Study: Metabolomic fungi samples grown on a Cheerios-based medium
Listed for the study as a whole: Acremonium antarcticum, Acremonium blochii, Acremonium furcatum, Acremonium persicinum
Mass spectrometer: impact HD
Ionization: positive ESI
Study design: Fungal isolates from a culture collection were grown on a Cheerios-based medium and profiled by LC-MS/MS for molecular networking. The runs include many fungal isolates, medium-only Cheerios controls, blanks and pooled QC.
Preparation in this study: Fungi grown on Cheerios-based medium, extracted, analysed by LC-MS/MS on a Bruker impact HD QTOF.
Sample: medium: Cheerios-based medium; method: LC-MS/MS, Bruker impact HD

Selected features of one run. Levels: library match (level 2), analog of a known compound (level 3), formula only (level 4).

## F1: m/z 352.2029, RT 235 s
130.066 = 821 (C9H8N+ indolylmethyl (quinolinium)) | 131.069 = 90 | 132.080 = 35 | 144.081 = 46 (C10H10N+) | 153.067 = 23 (C7H9N2O2+)
155.075 = 43 | 156.081 = 148 (C11H10N+) | 157.085 = 20 | 159.092 = 26 (C10H11N2+ tryptophan immonium) | 168.081 = 40
169.088 = 65 | 170.061 = 68 (C11H8NO+) | 170.097 = 23 | 171.092 = 73 (C11H11N2+) | 183.105 = 81
196.112 = 30 (C14H14N+) | 198.129 = 999 (C14H16N+) | 199.087 = 76 (C12H11N2O+) | 199.132 = 157 | 268.145 = 41 (C16H18N3O+ loss of C5H8O)
284.140 = 111 (C16H18N3O2+ loss of C5H8) | 285.143 = 22 | 296.140 = 165 (C17H18N3O2+ loss of C4H8) | 297.145 = 31
Annotation: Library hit: Deoxybrevianamide E; C21H25N3O2; [M+H]+; C(=C)C(C)(C)c1[nH]c2ccccc2c1CC1NC(=O)C2CCCN2C1=O. A positional isomer or stereoisomer could give the same spectrum.

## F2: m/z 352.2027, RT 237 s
130.066 = 999 (C9H8N+ indolylmethyl (quinolinium)) | 131.069 = 96 | 132.080 = 54 | 143.074 = 23 | 144.081 = 44 (C10H10N+)
154.068 = 21 | 155.076 = 54 | 156.082 = 158 (C11H10N+) | 159.092 = 28 (C10H11N2+ tryptophan immonium) | 168.082 = 43
169.088 = 61 | 170.062 = 56 | 170.096 = 31 | 171.093 = 93 (C11H11N2+) | 182.098 = 23
183.104 = 83 | 184.110 = 23 | 196.113 = 45 (C14H14N+) | 198.129 = 998 (C14H16N+) | 199.088 = 63 (C12H11N2O+)
199.132 = 133 | 268.145 = 43 (C16H18N3O+ loss of C5H8O) | 284.140 = 93 (C16H18N3O2+ loss of C5H8) | 285.143 = 20 | 296.141 = 170 (C17H18N3O2+ loss of C4H8)
297.143 = 34
Annotation: Deoxybrevianamide E, C21H25N3O2, [M+H]+, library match (level 2). SMILES C=CC(C)(C)c1[nH]c2ccccc2c1CC1NC(=O)C2CCCN2C1=O Stereochemistry is not determined.

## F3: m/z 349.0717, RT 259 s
121.029 = 37 | 149.024 = 75 (C8H5O3+) | 165.055 = 43 | 203.034 = 23 | 209.045 = 304
210.049 = 30 | 223.075 = 43 | 247.076 = 36 | 251.071 = 38 | 275.072 = 92 (C18H11O3+ loss of C2H2O3)
276.075 = 22 | 279.066 = 234 (C17H11O4+ loss of C3H2O2) | 280.069 = 47 | 293.082 = 24 | 303.066 = 540 (C19H11O4+ loss of CH2O2)
304.070 = 123 | 305.078 = 29 | 307.061 = 999 (C18H11O5+ loss of C2H2O) | 308.064 = 187 | 309.065 = 24
321.077 = 114 (C19H13O5+ loss of CO) | 322.080 = 34 | 331.061 = 535 (C20H11O5+ loss of H2O) | 332.065 = 151 | 333.067 = 22
349.072 = 191 (C20H13O6+ precursor)
Annotation: The ion is C20H13O6+. Confidence 1.00.

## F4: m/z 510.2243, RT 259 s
197.072 = 278 (C12H9N2O+) | 200.071 = 601 (C12H10NO2+) | 201.071 = 354 (C16H9+) | 202.051 = 376 (C11H8NO3+) | 212.107 = 295 (C14H14NO+)
214.087 = 433 (C13H12NO2+) | 214.123 = 355 (C14H16NO+) | 215.082 = 802 (C12H11N2O2+) | 225.067 = 679 (C13H9N2O2+) | 229.062 = 316 (C12H9N2O3+)
230.119 = 319 (C14H16NO2+) | 240.103 = 298 (C15H14NO2+) | 243.078 = 999 (C13H11N2O3+) | 245.057 = 731 (C12H9N2O4+) | 251.083 = 193 (C15H11N2O2+)
253.061 = 249 (C14H9N2O3+) | 258.113 = 367 (C15H16NO3+) | 279.077 = 419 (C16H11N2O3+) | 281.093 = 187 (C16H13N2O3+) | 283.109 = 278 (C16H15N2O3+)
294.124 = 304 (C17H16N3O2+) | 311.104 = 343 (C17H15N2O4+) | 322.120 = 623 (C18H16N3O3+) | 323.125 = 214 | 326.114 = 269 (C17H16N3O4+)
354.110 = 235 (C18H16N3O5+) | 368.125 = 203 (C19H18N3O5+) | 380.162 = 305 (C21H22N3O4+)
Annotation: Likely formula C27H31N3O7 ([M+H]+, ion C27H32N3O7+). Confidence 0.92.
Candidates for C27H31N3O7 [M+H]+, with the chance of each: 13-oxoverruculogen, COc1ccc2c3c4n(c2c1)C(C=C(C)C)OOC(C)(C)CC4N1C(=O)C2CCCN2C(=O)C1(O)C3=O (0.21); other (0.79)

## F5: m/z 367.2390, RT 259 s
105.034 = 41 | 194.096 = 28 | 195.103 = 22 | 196.109 = 36 | 205.086 = 80
206.093 = 37 | 207.105 = 67 (C15H13N+•) | 208.111 = 58 | 221.111 = 42 | 222.118 = 30
235.137 = 26 (C17H17N+•) | 236.143 = 40 | 237.140 = 47 (C16H17N2+) | 238.147 = 139 (C16H18N2+•) | 239.154 = 39 (C16H19N2+)
246.127 = 25 | 248.146 = 22 | 251.156 = 29 (C17H19N2+) | 261.152 = 60 (C19H19N+•) | 264.175 = 72 (C19H22N+)
265.179 = 43 | 276.175 = 120 (C20H22N+ loss of C3H9NO2) | 277.175 = 52 | 288.231 = 25 | 292.194 = 61 (C20H24N2+•)
307.219 = 119 (C21H27N2+ loss of C2H4O2) | 308.221 = 51 | 367.239 = 999 (C23H31N2O2+ precursor)
Annotation: [M+H]+ of C23H30N2O2. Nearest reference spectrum Fumigaclavine C, C=CC(C)(C)c1[nH]c2cccc3c2c1CC1C3C(OC(C)=O)C(C)CN1C; the fit is partial, so an isomer is as likely.

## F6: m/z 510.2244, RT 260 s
181.083 = 220 (C5H13N2O5+) | 197.075 = 341 | 200.072 = 626 (C12H10NO2+) | 201.067 = 260 (C11H9N2O2+) | 202.050 = 856 (C11H8NO3+)
212.107 = 206 (C14H14NO+) | 214.085 = 506 (C10H14O5+•) | 214.122 = 398 | 215.084 = 694 | 225.068 = 627 (C13H9N2O2+)
227.083 = 361 (C13H11N2O2+) | 229.060 = 280 | 230.121 = 292 | 240.104 = 242 | 243.078 = 999 (C13H11N2O3+)
245.058 = 787 (C12H9N2O4+) | 253.063 = 241 | 258.114 = 334 (C15H16NO3+) | 267.116 = 239 | 279.079 = 322
283.109 = 254 (C16H15N2O3+) | 294.123 = 297 (C14H18N2O5+•) | 311.104 = 321 (C17H15N2O4+) | 322.120 = 700 (C18H16N3O3+) | 323.125 = 253
326.115 = 240 (C17H16N3O4+) | 368.126 = 329 (C19H18N3O5+) | 380.163 = 295
Annotation: Likely formula C27H31N3O7 ([M+H]+, ion C27H32N3O7+). Confidence 0.91.
Candidates for C27H31N3O7 [M+H]+, with the chance of each: 13-oxoverruculogen, COc1ccc2c3c4n(c2c1)C(C=C(C)C)OOC(C)(C)CC4N1C(=O)C2CCCN2C(=O)C1(O)C3=O (0.21); other (0.79)

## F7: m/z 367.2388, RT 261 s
105.034 = 28 | 123.081 = 29 | 130.065 = 34 | 167.074 = 22 (C12H9N+•) | 194.097 = 33 (C14H12N+)
198.128 = 31 (C14H16N+) | 205.088 = 63 | 206.091 = 56 | 207.106 = 61 | 208.112 = 54 (C15H14N+)
221.113 = 80 | 222.127 = 31 | 234.129 = 23 (C17H16N+) | 236.142 = 33 | 237.141 = 35 (C16H17N2+)
238.147 = 128 (C16H18N2+•) | 239.151 = 47 | 249.152 = 22 (C18H19N+•) | 261.153 = 62 (C19H19N+•) | 262.160 = 28 (C19H20N+)
264.176 = 77 (C19H22N+) | 265.179 = 31 | 276.175 = 98 (C20H22N+ loss of C3H9NO2) | 277.177 = 39 | 292.195 = 77 (C20H24N2+•)
307.218 = 130 (C21H27N2+ loss of C2H4O2) | 308.219 = 23 | 367.239 = 999 (C23H31N2O2+ precursor)
Annotation: [M+H]+ of C23H30N2O2. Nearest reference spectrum Fumigaclavine C, C=CC(C)(C)c1[nH]c2cccc3c2c1CC1C3C(OC(C)=O)C(C)CN1C; the fit is partial, so an isomer is as likely.

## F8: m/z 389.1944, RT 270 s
81.070 = 16 (C6H9+) | 109.065 = 22 (C7H9O+) | 119.087 = 28 (C9H11+) | 121.099 = 13 | 123.080 = 162
124.083 = 17 | 131.084 = 15 | 133.101 = 20 (C10H13+) | 137.096 = 25 (C9H13O+) | 141.016 = 136 (C4H6NaO4+)
151.113 = 23 (C10H15O+) | 165.091 = 21 (C10H13O2+) | 175.017 = 260 | 175.113 = 31 | 176.021 = 33
193.025 = 17 | 227.049 = 24 | 231.081 = 34 | 233.081 = 23 (C13H13O4+) | 271.169 = 107 (C16H24NaO2+)
272.168 = 26 | 275.073 = 33 | 289.179 = 120 (C16H26NaO3+) | 290.187 = 13 | 331.133 = 144
332.137 = 32 | 333.166 = 13 | 389.195 = 999 (C20H30NaO6+ precursor)
Annotation: The ion is C20H30NaO6+. Confidence 0.95.
